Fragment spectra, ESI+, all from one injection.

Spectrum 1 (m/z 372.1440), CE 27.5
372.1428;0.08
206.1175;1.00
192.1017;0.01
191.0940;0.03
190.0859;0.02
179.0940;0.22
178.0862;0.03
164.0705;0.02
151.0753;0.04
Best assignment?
Best ion formula, uncertain: C20H22NO6+.
Fragment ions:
  151.0753 C9H11O2+
  179.0940 C10H13NO2+•
  206.1175 C12H16NO2+
  372.1428 C20H22NO6+ (precursor)

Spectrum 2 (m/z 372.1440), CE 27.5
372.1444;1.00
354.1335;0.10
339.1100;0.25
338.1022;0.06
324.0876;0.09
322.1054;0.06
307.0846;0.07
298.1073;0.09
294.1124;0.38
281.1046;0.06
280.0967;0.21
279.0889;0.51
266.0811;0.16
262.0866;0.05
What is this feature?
Likely formula C20H21NO6 ([M+H]+, ion C20H22NO6+).
Fragment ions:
  262.0866 C17H12NO2+
  266.0811 C16H12NO3+
  279.0889 C17H13NO3+•
  280.0967 C17H14NO3+ (loss of C3H8O3)
  281.1046 C17H15NO3+•
  294.1124 C18H16NO3+ (loss of C2H6O3)
  298.1073 C17H16NO4+ (loss of C3H6O2)
  307.0846 C18H13NO4+•
  324.0876 C18H14NO5+ (loss of C2H8O)
  338.1022 C19H16NO5+ (loss of CH6O)
  339.1100 C19H17NO5+•
  354.1335 C20H20NO5+ (loss of H2O)
  372.1444 C20H22NO6+ (precursor)

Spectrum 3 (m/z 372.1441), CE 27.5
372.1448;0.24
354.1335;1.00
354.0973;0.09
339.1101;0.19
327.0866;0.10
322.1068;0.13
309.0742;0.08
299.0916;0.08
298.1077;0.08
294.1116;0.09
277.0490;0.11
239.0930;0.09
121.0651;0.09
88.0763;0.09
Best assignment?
Ion formula C20H22NO6+; adduct and structure open.
Fragment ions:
  88.0763 C4H10NO+
  121.0651 C8H9O+
  277.0490 C17H9O4+ (loss of C3H13NO2)
  294.1116 C18H16NO3+ (loss of C2H6O3)
  298.1077 C17H16NO4+ (loss of C3H6O2)
  299.0916 C17H15O5+ (loss of C3H7NO)
  322.1068 C19H16NO4+ (loss of CH6O2)
  327.0866 C18H15O6+ (loss of C2H7N)
  339.1101 C19H17NO5+•
  354.1335 C20H20NO5+ (loss of H2O)
  372.1448 C20H22NO6+ (precursor)

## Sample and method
Species named by the depositors: Coptis chinensis
Mass spectrometer: Q Exactive
Title: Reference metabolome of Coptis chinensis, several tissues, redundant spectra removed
